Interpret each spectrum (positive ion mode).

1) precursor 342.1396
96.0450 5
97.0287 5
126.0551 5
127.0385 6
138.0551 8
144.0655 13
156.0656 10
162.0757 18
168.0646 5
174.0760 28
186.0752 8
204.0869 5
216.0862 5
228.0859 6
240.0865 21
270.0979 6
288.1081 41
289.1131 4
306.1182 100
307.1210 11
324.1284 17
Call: C12H24NO10+; most likely C12H23NO10 as [M+H]+. No structure assigned. Confidence 0.97. Elutes at 14 s.

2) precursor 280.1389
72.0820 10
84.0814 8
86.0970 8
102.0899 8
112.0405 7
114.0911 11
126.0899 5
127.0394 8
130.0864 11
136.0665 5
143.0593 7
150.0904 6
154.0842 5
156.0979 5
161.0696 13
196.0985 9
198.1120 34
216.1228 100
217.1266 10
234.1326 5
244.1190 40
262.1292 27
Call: Main product ions: 262.1292 C11H20NO6+, 244.1190 C11H18NO5+, 216.1228 C10H18NO4+, 198.1120 C10H16NO3+, 130.0864 C6H12NO2+, 114.0911 C6H12NO+. C11H22NO7+; most likely C11H21NO7 as [M+H]+. No structure assigned. Confidence 0.99. Elutes at 20 s.
Candidates for C11H21NO7 [M+H]+, with the chance of each: CC(C)C(NCC(=O)C(O)C(O)C(O)CO)C(=O)O 0.22 | N-(1-Deoxy-1-fructosyl)valine, CC(C)C(NCC1(O)OC(CO)C(O)C1O)C(=O)O 0.20 | N-(1-deoxy-fructopyranos-1-yl)-valine betaine, CC(C)C(NCC1(O)OCC(O)C(O)C1O)C(=O)O 0.19 | CC(C)C(NC(C=O)C(O)C(O)C(O)CO)C(=O)O 0.08 | other 0.31

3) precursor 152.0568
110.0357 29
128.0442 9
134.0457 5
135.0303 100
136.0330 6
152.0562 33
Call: Ion formula C5H6N5O+; adduct and structure open. Confidence 1.00. Elutes at 23 s.

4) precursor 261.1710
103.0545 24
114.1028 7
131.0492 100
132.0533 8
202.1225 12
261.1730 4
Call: Fragment formulas: 202.1225 C13H16NO+, 131.0492 C9H7O+, 114.1028 C5H12N3+, 103.0545 C8H7+. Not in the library, but it fragments like Coumaroyl agmatine (NC(N)=NCCCCNC(=O)C=Cc1ccc(O)cc1) offset by -15.9949 = -O. So [M+H]+ of C14H20N4O. Suggests one oxygen fewer (a deoxy form). Elutes at 183 s.

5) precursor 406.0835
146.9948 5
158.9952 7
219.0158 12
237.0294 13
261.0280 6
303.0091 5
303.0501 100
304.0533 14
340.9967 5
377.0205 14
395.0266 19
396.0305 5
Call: Peaks explained: 303.0091 C16H6F3OS+, 261.0280 C13H4F3N2O+. Formula only (level 4): C19H14F3N3O2S, [M+H]+. Elutes at 217 s.

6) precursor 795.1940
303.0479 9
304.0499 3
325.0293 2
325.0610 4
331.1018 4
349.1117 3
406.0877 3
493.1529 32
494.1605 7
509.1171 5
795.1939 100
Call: Main product ions: 493.1529 C18H30NaO14+, 331.1018 C14H19O9+, 303.0479 C13H12NaO7+. C33H40NaO21+; most likely C33H40O21 as [M+Na]+. No structure assigned. Class: Flavonoids. Confidence 0.95. Elutes at 218 s.
Candidates for C33H40O21 [M+Na]+, with the chance of each: quercetin-3-O-glc-1-3-rham-1-6-glucoside, CC1OC(OCC2OC(Oc3c(-c4ccc(O)c(O)c4)oc4cc(O)cc(O)c4c3=O)C(O)C(O)C2O)C(O)C(OC2OC(CO)C(O)C(O)C2O)C1O 0.11 | Quercetin 3-O-glucosylrutinoside, CC1OC(OCC2OC(Oc3c(-c4ccc(O)c(O)c4)oc4cc(O)cc(O)c4c3=O)C(O)C(O)C2O)C(O)C(O)C1OC1OC(CO)C(O)C(O)C1O 0.04 | other 0.85

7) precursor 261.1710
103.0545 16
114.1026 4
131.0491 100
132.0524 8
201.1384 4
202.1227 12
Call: Fragment formulas: 202.1227 C13H16NO+, 131.0491 C9H7O+, 103.0545 C8H7+. C14H21N4O+; most likely C14H20N4O as [M+H]+. No structure assigned. Confidence 0.98. Elutes at 222 s.
Candidates for C14H20N4O [M+H]+, with the chance of each: N-[4-(diaminomethylideneamino)butyl]-3-phenylprop-2-enamide, N=C(N)NCCCCNC(=O)C=Cc1ccccc1 (in silico) 0.23 | other 0.77

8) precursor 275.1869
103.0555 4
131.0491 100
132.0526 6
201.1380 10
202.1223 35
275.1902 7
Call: Fragment formulas: 202.1223 C13H16NO+, 201.1380 C13H17N2+, 131.0491 C9H7O+. C15H23N4O+; most likely C15H22N4O as [M+H]+. No structure assigned. Confidence 0.94. Elutes at 231 s.
Candidates for C15H22N4O [M+H]+, with the chance of each: CNC(=N)NCCCCNC(=O)C=Cc1ccccc1 (in silico) 0.22 | other 0.78

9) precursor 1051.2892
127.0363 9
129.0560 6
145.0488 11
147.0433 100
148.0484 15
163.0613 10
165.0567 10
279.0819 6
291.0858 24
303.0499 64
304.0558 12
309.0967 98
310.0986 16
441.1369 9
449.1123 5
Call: Diagnostic: 147.0433 coumaroyl acylium. [M+H]+ of Camelliquercetiside A (C47H54O27); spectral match. CC1OC(OCC2OC(Oc3c(-c4ccc(O)c(O)c4)oc4cc(O)cc(O)c4c3=O)C(OC(=O)C=Cc3ccc(O)cc3)C(OC3OCC(O)C(O)C3O)C2O)C(O)C(OC2OC(CO)C(O)C(O)C2O)C1O A positional isomer or stereoisomer could give the same spectrum. Elutes at 265 s.

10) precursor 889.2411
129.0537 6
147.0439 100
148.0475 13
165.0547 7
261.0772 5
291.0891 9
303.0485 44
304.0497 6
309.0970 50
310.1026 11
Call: Marker ions: 147.0439 coumaroyl acylium. [M+H]+, C41H44O22, CC1OC(OCC2OC(Oc3c(-c4ccc(O)c(O)c4)oc4cc(O)cc(O)c4c3=O)C(OC(=O)C=Cc3ccc(O)cc3)C(OC3OCC(O)C(O)C3O)C2O)C(O)C(O)C1O, camelliquercetiside C [level 2] Isomers are not excluded. Elutes at 269 s.

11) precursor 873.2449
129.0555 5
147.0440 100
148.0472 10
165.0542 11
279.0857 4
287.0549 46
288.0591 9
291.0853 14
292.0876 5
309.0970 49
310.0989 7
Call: Peaks explained: 309.0970 C15H17O7+, 291.0853 C15H15O6+, 287.0549 C15H11O6+, 147.0440 C9H7O2+. [M+H]+ of camellikaempferoside A (C41H44O21); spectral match. CC1OC(OCC2OC(Oc3c(-c4ccc(O)cc4)oc4cc(O)cc(O)c4c3=O)C(OC(=O)C=Cc3ccc(O)cc3)C(OC3OCC(O)C(O)C3O)C2O)C(O)C(O)C1O No standard was run, so an isomer is possible. Elutes at 276 s.

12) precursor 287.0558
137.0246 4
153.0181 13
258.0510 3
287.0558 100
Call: Ion formula C15H11O6+; adduct and structure open. Confidence 1.00. Elutes at 301 s.

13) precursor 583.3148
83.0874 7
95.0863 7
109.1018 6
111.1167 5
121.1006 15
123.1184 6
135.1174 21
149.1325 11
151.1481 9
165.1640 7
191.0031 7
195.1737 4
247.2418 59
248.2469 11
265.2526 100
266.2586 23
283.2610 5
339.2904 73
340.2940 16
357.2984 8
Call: Assigned ions: 339.2904 C21H39O3+, 265.2526 C18H33O+, 247.2418 C18H31+, 135.1174 C10H15+. C27H51O11S+; most likely C27H50O11S as [M+H]+. No structure assigned. Confidence 0.93. Elutes at 429 s.

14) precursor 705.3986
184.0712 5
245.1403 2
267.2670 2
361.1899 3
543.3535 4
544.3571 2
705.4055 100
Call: Not annotated. Elutes at 452 s.

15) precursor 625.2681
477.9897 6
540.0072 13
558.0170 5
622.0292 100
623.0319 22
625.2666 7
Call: Unassigned. Elutes at 512 s.

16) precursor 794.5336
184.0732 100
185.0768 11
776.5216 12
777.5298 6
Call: Main product ions: 776.5216 C44H75NO8P+, 184.0732 C5H15NO4P+. Lipid PC 36:6;O (C44H76NO9P, [M+H]+); chains and positions are not fixed. Confidence 0.92. Elutes at 517 s.

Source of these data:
Source given for the study: food metagenome
Acquired on: maXis
Method: dilution 5x
Material: lapsang souchong
Study: GFOP - subsets - Qemistree
Tags: food, global foodomics
